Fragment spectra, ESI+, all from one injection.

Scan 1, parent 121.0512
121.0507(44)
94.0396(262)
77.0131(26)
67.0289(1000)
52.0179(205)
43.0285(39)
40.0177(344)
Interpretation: [M+H]+, C5H4N4, c1ncc2nc[nH]c2n1, Purine [level 2]. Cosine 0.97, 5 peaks. Observed at 19.6 min.
Annotated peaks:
40.0177 = C2H2N+
52.0179 = C3H2N+
67.0289 = C3H3N2+
94.0396 = C4H4N3+
121.0507 = C5H5N4+ (precursor)

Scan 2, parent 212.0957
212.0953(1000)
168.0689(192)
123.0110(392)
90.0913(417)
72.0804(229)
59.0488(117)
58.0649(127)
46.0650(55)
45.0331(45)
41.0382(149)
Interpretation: Ion formula C7H18NO4S+; adduct and structure open. Likely class: Organic sulfonic acids and derivatives. (p = 1.00). Observed at 19.6 min.
Annotated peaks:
41.0382 = C3H5+
45.0331 = C2H5O+
46.0650 = C2H8N+
58.0649 = C3H8N+
59.0488 = C3H7O+
72.0804 = C4H10N+
90.0913 = C4H12NO+
123.0110 = C3H7O3S+
168.0689 = C5H14NO3S+
212.0953 = C7H18NO4S+ (precursor)

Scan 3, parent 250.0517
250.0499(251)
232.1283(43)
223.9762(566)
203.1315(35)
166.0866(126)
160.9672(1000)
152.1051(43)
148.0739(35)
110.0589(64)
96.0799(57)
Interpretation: Ion formula C7H17KNO4S+; adduct and structure open. Another ion of the same compound would help confirm this. (p = 0.94). Observed at 19.7 min.
Annotated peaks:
96.0799 = C6H10N+
160.9672 = C3H6KO3S+
250.0499 = C7H17KNO4S+ (precursor)

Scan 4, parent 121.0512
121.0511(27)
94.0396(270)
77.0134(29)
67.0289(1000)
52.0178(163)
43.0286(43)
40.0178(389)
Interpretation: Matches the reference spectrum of Purine. Formula C5H4N4, ion [M+H]+, structure c1ncc2nc[nH]c2n1. Compound class: Organoheterocyclic compounds / Imidazopyrimidines. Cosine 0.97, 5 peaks. Observed at 19.7 min.
Annotated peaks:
40.0178 = C2H2N+
52.0178 = C3H2N+
67.0289 = C3H3N2+
94.0396 = C4H4N3+
121.0511 = C5H5N4+ (precursor)

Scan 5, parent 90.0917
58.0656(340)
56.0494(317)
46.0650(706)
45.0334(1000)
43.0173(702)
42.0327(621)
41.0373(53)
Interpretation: Likely formula C4H11NO ([M+H]+, ion C4H12NO+). (p = 0.96). Observed at 19.8 min.
Annotated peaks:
43.0173 = C2H3O+
45.0334 = C2H5O+
46.0650 = C2H8N+
56.0494 = C3H6N+
58.0656 = C3H8N+
Chance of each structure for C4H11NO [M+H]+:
Dimethylethanolamine, CN(C)CCO 0.35
none of these 0.65

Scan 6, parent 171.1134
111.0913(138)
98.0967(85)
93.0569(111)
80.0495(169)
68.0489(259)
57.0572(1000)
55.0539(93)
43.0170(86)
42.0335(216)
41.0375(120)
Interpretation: Likely formula C8H14N2O2 ([M+H]+, ion C8H15N2O2+). (p = 0.93). Observed at 19.9 min.
Annotated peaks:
42.0335 = C2H4N+
43.0170 = C2H3O+
55.0539 = C4H7+
68.0489 = C4H6N+
80.0495 = C5H6N+
93.0569 = C6H7N+•
98.0967 = C6H12N+
111.0913 = C6H11N2+

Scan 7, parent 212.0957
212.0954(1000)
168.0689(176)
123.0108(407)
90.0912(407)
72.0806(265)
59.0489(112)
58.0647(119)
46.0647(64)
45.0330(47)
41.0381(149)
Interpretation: Ion formula C7H18NO4S+; adduct and structure open. (p = 1.00). Observed at 20.1 min.
Annotated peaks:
41.0381 = C3H5+
45.0330 = C2H5O+
46.0647 = C2H8N+
58.0647 = C3H8N+
59.0489 = C3H7O+
72.0806 = C4H10N+
90.0912 = C4H12NO+
123.0108 = C3H7O3S+
168.0689 = C5H14NO3S+
212.0954 = C7H18NO4S+ (precursor)

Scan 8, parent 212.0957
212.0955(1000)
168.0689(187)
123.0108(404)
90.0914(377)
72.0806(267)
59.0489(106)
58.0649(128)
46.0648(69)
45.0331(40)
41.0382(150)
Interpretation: Ion formula C7H18NO4S+; adduct and structure open. (p = 1.00). Observed at 20.1 min.
Annotated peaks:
41.0382 = C3H5+
45.0331 = C2H5O+
46.0648 = C2H8N+
58.0649 = C3H8N+
59.0489 = C3H7O+
72.0806 = C4H10N+
90.0914 = C4H12NO+
123.0108 = C3H7O3S+
168.0689 = C5H14NO3S+
212.0955 = C7H18NO4S+ (precursor)

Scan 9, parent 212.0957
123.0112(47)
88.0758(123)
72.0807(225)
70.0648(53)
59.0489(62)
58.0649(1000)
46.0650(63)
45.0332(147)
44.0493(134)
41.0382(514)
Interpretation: Ion formula C7H18NO4S+; adduct and structure open. (p = 0.98). Observed at 20.1 min.
Annotated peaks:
41.0382 = C3H5+
44.0493 = C2H6N+
45.0332 = C2H5O+
46.0650 = C2H8N+
58.0649 = C3H8N+
59.0489 = C3H7O+
70.0648 = C4H8N+
72.0807 = C4H10N+
88.0758 = C4H10NO+
123.0112 = C3H7O3S+

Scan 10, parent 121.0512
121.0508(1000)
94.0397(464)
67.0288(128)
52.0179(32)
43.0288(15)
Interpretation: Neutral formula C5H4N4 ([M+H]+); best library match Purine, SMILES c1ncc2nc[nH]c2n1. A positional isomer or stereoisomer could give the same spectrum. Class: Imidazopyrimidines. Observed at 20.1 min.
Annotated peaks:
52.0179 = C3H2N+
67.0288 = C3H3N2+
94.0397 = C4H4N3+
121.0508 = C5H5N4+ (precursor)

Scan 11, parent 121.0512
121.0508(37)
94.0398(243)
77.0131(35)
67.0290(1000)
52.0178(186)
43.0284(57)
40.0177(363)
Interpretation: Putatively Purine (C5H4N4, [M+H]+): c1ncc2nc[nH]c2n1. (Imidazopyrimidines). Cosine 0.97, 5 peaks. Observed at 20.1 min.
Annotated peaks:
40.0177 = C2H2N+
52.0178 = C3H2N+
67.0290 = C3H3N2+
94.0398 = C4H4N3+
121.0508 = C5H5N4+ (precursor)

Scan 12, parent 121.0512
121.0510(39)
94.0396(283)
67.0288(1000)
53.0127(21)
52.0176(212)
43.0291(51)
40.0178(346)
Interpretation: Level 2: Purine | C5H4N4 | [M+H]+ | c1ncc2nc[nH]c2n1. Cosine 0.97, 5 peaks. Observed at 20.2 min.
Annotated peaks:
40.0178 = C2H2N+
52.0176 = C3H2N+
67.0288 = C3H3N2+
94.0396 = C4H4N3+
121.0510 = C5H5N4+ (precursor)

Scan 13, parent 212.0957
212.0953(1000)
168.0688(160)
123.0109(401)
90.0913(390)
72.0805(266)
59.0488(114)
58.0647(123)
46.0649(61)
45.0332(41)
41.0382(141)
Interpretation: Ion formula C7H18NO4S+; adduct and structure open. Likely class: Organic sulfonic acids and derivatives. (p = 1.00). Observed at 20.6 min.
Annotated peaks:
41.0382 = C3H5+
45.0332 = C2H5O+
46.0649 = C2H8N+
58.0647 = C3H8N+
59.0488 = C3H7O+
72.0805 = C4H10N+
90.0913 = C4H12NO+
123.0109 = C3H7O3S+
168.0688 = C5H14NO3S+
212.0953 = C7H18NO4S+ (precursor)

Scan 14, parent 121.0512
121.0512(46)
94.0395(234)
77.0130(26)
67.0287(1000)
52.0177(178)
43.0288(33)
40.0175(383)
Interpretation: C5H4N4, seen as [M+H]+. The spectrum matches Purine, c1ncc2nc[nH]c2n1 (MSI level 2). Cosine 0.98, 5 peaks. Observed at 20.6 min.
Annotated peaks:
40.0175 = C2H2N+
52.0177 = C3H2N+
67.0287 = C3H3N2+
94.0395 = C4H4N3+
121.0512 = C5H5N4+ (precursor)

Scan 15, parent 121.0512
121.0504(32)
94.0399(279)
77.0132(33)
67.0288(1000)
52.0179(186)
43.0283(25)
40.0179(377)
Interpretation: Purine, C5H4N4, [M+H]+, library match (level 2). SMILES n1c[nH]c2ncncc12. (Organoheterocyclic compounds > Imidazopyrimidines). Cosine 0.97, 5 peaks. Observed at 20.7 min.
Annotated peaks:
40.0179 = C2H2N+
52.0179 = C3H2N+
67.0288 = C3H3N2+
94.0399 = C4H4N3+
121.0504 = C5H5N4+ (precursor)

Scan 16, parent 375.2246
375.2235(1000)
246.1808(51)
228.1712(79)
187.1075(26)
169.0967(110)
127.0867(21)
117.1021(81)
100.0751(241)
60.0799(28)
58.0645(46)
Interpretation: Ion formula C16H31N4O6+; adduct and structure open. (p = 0.93). Observed at 20.8 min.
Annotated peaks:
58.0645 = C3H8N+
60.0799 = C3H10N+
100.0751 = C5H10NO+
117.1021 = C5H13N2O+
127.0867 = C6H11N2O+
169.0967 = C8H13N2O2+
187.1075 = C8H15N2O3+
228.1712 = C11H22N3O2+
246.1808 = C11H24N3O3+
375.2235 = C16H31N4O6+ (precursor)

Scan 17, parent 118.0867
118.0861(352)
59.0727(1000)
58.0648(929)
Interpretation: Ion formula C5H12NO2+; adduct and structure open. Likely class: Carboxylic acids and derivatives. (p = 1.00). Observed at 20.8 min.
Annotated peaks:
58.0648 = C3H8N+
118.0861 = C5H12NO2+ (precursor)

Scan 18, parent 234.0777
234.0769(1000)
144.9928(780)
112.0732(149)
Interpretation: Likely formula C7H17NO4S ([M+Na]+, ion C7H17NNaO4S+). Likely class: Organic sulfonic acids and derivatives. (p = 0.99). Observed at 20.9 min.
Annotated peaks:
112.0732 = C4H11NNaO+
144.9928 = C3H6NaO3S+
234.0769 = C7H17NNaO4S+ (precursor)
Chance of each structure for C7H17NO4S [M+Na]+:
C[N+](C)(CCO)CCCS(=O)(=O)[O-] 0.54
none of these 0.46

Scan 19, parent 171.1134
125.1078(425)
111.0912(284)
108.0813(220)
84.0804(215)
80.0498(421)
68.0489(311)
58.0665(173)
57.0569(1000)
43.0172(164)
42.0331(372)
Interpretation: Ion formula C8H15N2O2+; adduct and structure open. (p = 0.99). Observed at 21.1 min.
Annotated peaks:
42.0331 = C2H4N+
43.0172 = C2H3O+
68.0489 = C4H6N+
80.0498 = C5H6N+
84.0804 = C5H10N+
108.0813 = C7H10N+
111.0912 = C6H11N2+
125.1078 = C7H13N2+

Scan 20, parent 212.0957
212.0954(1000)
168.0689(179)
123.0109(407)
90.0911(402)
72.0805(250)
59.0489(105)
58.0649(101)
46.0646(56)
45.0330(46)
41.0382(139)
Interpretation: Ion formula C7H18NO4S+; adduct and structure open. Likely class: Organic sulfonic acids and derivatives. (p = 1.00). Observed at 21.1 min.
Annotated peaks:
41.0382 = C3H5+
45.0330 = C2H5O+
46.0646 = C2H8N+
58.0649 = C3H8N+
59.0489 = C3H7O+
72.0805 = C4H10N+
90.0911 = C4H12NO+
123.0109 = C3H7O3S+
168.0689 = C5H14NO3S+
212.0954 = C7H18NO4S+ (precursor)

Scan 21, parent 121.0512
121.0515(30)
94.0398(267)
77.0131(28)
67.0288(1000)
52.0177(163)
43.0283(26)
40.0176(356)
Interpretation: Neutral formula C5H4N4 ([M+H]+); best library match Purine, SMILES c1ncc2nc[nH]c2n1. Compound class: Organoheterocyclic compounds / Imidazopyrimidines. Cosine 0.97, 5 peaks. Observed at 21.2 min.
Annotated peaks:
40.0176 = C2H2N+
52.0177 = C3H2N+
67.0288 = C3H3N2+
94.0398 = C4H4N3+
121.0515 = C5H5N4+ (precursor)

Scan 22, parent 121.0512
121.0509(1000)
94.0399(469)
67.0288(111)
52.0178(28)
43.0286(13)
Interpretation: Purine, C5H4N4, [M+H]+, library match (level 2). SMILES c1ncc2nc[nH]c2n1. Compound class: Organoheterocyclic compounds > Imidazopyrimidines. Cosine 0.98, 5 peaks. Observed at 21.2 min.
Annotated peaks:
52.0178 = C3H2N+
67.0288 = C3H3N2+
94.0399 = C4H4N3+
121.0509 = C5H5N4+ (precursor)

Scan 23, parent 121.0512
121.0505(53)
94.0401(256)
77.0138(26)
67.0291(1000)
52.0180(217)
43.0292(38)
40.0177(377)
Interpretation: Level 2: Purine | C5H4N4 | [M+H]+ | c1ncc2nc[nH]c2n1 A positional isomer or stereoisomer could give the same spectrum. Compound class: Organoheterocyclic compounds > Imidazopyrimidines. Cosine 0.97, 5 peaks. Observed at 21.2 min.
Annotated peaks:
40.0177 = C2H2N+
52.0180 = C3H2N+
67.0291 = C3H3N2+
94.0401 = C4H4N3+
121.0505 = C5H5N4+ (precursor)

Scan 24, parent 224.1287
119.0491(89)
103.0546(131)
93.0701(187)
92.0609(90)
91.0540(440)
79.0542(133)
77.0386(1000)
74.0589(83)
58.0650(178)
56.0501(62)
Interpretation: Ion formula C12H18NO3+; adduct and structure open. (p = 1.00). Observed at 21.3 min.
Annotated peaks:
56.0501 = C3H6N+
58.0650 = C3H8N+
77.0386 = C6H5+
79.0542 = C6H7+
91.0540 = C7H7+
93.0701 = C7H9+
103.0546 = C8H7+
119.0491 = C8H7O+

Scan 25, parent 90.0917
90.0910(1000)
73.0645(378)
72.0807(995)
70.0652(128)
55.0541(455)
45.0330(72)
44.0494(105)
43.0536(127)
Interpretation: Likely formula C4H11NO ([M+H]+, ion C4H12NO+). (p = 1.00). Observed at 21.3 min.
Annotated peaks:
43.0536 = C3H7+
44.0494 = C2H6N+
45.0330 = C2H5O+
55.0541 = C4H7+
72.0807 = C4H10N+
73.0645 = C4H9O+
90.0910 = C4H12NO+ (precursor)
Chance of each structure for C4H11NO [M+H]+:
Dimethylethanolamine, CN(C)CCO 0.40
4-Amino-1-butanol, NCCCCO 0.09
3-aminobutan-2-ol, CC(N)C(C)O 0.04
none of these 0.47

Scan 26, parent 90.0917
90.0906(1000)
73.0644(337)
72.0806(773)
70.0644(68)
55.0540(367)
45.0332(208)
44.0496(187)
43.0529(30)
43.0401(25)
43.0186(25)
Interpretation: Likely formula C4H11NO ([M+H]+, ion C4H12NO+). Likely class: Organonitrogen compounds. (p = 1.00). Observed at 21.4 min.
Annotated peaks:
44.0496 = C2H6N+
45.0332 = C2H5O+
55.0540 = C4H7+
72.0806 = C4H10N+
73.0644 = C4H9O+
90.0906 = C4H12NO+ (precursor)
Chance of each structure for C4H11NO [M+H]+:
Dimethylethanolamine, CN(C)CCO 0.40
4-Amino-1-butanol, NCCCCO 0.09
3-aminobutan-2-ol, CC(N)C(C)O 0.04
none of these 0.47

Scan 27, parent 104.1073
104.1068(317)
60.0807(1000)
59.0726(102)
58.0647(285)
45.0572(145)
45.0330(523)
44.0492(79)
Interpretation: [M]+ of Choline (C5H14NO); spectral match. C[N+](C)(C)CCO Regioisomers cannot be ruled out by MS2. Class: Organic nitrogen compounds / Organonitrogen compounds. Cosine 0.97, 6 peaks. Observed at 21.5 min.
Annotated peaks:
44.0492 = C2H6N+
45.0330 = C2H5O+
58.0647 = C3H8N+ dimethyliminium
60.0807 = C3H10N+ protonated trimethylamine
104.1068 = C5H14NO+ (precursor)

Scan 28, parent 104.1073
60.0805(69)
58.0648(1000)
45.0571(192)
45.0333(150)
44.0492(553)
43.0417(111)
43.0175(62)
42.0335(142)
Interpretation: [M]+, C5H14NO, C[N+](C)(C)CCO, Choline [level 2]. Compound class: Organic nitrogen compounds > Organonitrogen compounds. Observed at 21.5 min.
Annotated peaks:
42.0335 = C2H4N+
43.0175 = C2H3O+
44.0492 = C2H6N+
45.0333 = C2H5O+
58.0648 = C3H8N+ dimethyliminium
60.0805 = C3H10N+ protonated trimethylamine

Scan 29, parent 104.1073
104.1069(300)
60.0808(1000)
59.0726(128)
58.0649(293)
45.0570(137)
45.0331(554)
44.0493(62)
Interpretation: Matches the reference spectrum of Choline. Formula C5H14NO, ion [M]+, structure C[N+](C)(C)CCO. A positional isomer or stereoisomer could give the same spectrum. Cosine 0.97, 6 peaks. Observed at 21.6 min.
Annotated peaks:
44.0493 = C2H6N+
45.0331 = C2H5O+
58.0649 = C3H8N+ dimethyliminium
60.0808 = C3H10N+ protonated trimethylamine
104.1069 = C5H14NO+ (precursor)

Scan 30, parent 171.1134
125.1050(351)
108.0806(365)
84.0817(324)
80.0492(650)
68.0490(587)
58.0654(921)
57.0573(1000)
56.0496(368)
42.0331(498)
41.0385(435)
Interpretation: Ion formula C8H15N2O2+; adduct and structure open. (p = 0.99). Observed at 21.6 min.
Annotated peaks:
41.0385 = C3H5+
42.0331 = C2H4N+
56.0496 = C3H6N+
58.0654 = C3H8N+
68.0490 = C4H6N+
80.0492 = C5H6N+
84.0817 = C5H10N+
108.0806 = C7H10N+

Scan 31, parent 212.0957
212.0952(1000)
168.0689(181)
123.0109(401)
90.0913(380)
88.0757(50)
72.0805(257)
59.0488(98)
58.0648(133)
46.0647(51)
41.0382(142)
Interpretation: Ion formula C7H18NO4S+; adduct and structure open. Likely class: Organic sulfonic acids and derivatives. (p = 1.00). Observed at 21.6 min.
Annotated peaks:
41.0382 = C3H5+
46.0647 = C2H8N+
58.0648 = C3H8N+
59.0488 = C3H7O+
72.0805 = C4H10N+
88.0757 = C4H10NO+
90.0913 = C4H12NO+
123.0109 = C3H7O3S+
168.0689 = C5H14NO3S+
212.0952 = C7H18NO4S+ (precursor)

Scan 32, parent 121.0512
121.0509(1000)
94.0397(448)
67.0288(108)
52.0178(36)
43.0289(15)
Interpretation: Purine, C5H4N4, [M+H]+, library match (level 2). SMILES c1ncc2nc[nH]c2n1 Regioisomers cannot be ruled out by MS2. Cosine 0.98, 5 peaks. Observed at 21.6 min.
Annotated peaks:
52.0178 = C3H2N+
67.0288 = C3H3N2+
94.0397 = C4H4N3+
121.0509 = C5H5N4+ (precursor)

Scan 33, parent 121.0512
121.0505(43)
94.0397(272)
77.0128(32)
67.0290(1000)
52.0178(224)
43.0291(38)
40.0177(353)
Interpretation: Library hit: Purine; C5H4N4; [M+H]+; c1ncc2nc[nH]c2n1. (Organoheterocyclic compounds > Imidazopyrimidines). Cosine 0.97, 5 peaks. Observed at 21.7 min.
Annotated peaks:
40.0177 = C2H2N+
52.0178 = C3H2N+
67.0290 = C3H3N2+
94.0397 = C4H4N3+
121.0505 = C5H5N4+ (precursor)

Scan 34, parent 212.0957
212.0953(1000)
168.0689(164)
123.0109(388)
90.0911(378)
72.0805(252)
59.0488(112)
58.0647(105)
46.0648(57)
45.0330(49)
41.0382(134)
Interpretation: Ion formula C7H18NO4S+; adduct and structure open. Likely class: Organic sulfonic acids and derivatives. (p = 1.00). Observed at 21.7 min.
Annotated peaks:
41.0382 = C3H5+
45.0330 = C2H5O+
46.0648 = C2H8N+
58.0647 = C3H8N+
59.0488 = C3H7O+
72.0805 = C4H10N+
90.0911 = C4H12NO+
123.0109 = C3H7O3S+
168.0689 = C5H14NO3S+
212.0953 = C7H18NO4S+ (precursor)

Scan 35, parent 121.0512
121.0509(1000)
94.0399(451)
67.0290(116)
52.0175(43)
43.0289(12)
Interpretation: [M+H]+, C5H4N4, n1c[nH]c2ncncc12, Purine [level 2]. (Organoheterocyclic compounds / Imidazopyrimidines). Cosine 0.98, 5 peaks. Observed at 21.7 min.
Annotated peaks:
52.0175 = C3H2N+
67.0290 = C3H3N2+
94.0399 = C4H4N3+
121.0509 = C5H5N4+ (precursor)

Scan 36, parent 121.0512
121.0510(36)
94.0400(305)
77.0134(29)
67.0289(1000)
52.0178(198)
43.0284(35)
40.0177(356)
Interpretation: Putatively Purine (C5H4N4, [M+H]+): c12ncncc1nc[nH]2 Regioisomers cannot be ruled out by MS2. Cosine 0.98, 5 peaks. Observed at 21.7 min.
Annotated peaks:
40.0177 = C2H2N+
52.0178 = C3H2N+
67.0289 = C3H3N2+
94.0400 = C4H4N3+
121.0510 = C5H5N4+ (precursor)

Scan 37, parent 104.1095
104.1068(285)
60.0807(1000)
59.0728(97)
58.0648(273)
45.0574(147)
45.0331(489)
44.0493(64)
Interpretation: Ion formula C5H14NO+; adduct and structure open. Likely class: Organonitrogen compounds. (p = 0.92). Observed at 21.8 min.
Annotated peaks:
44.0493 = C2H6N+
45.0331 = C2H5O+
58.0648 = C3H8N+
60.0807 = C3H10N+
104.1068 = C5H14NO+ (precursor)

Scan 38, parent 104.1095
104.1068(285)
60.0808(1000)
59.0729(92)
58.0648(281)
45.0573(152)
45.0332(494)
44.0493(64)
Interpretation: Ion formula C5H14NO+; adduct and structure open. Likely class: Organonitrogen compounds. (p = 0.92). Observed at 21.8 min.
Annotated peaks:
44.0493 = C2H6N+
45.0332 = C2H5O+
58.0648 = C3H8N+
60.0808 = C3H10N+
104.1068 = C5H14NO+ (precursor)

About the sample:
Organism or sample type: Mus musculus
MS platform: Agilent 6545 series quadrupole
Preparation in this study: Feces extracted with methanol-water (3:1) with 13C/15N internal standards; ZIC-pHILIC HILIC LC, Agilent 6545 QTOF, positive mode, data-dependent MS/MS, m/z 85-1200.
Strain: C57BL/6
Mouse group: A
Time: day 6
Material: feces
Title: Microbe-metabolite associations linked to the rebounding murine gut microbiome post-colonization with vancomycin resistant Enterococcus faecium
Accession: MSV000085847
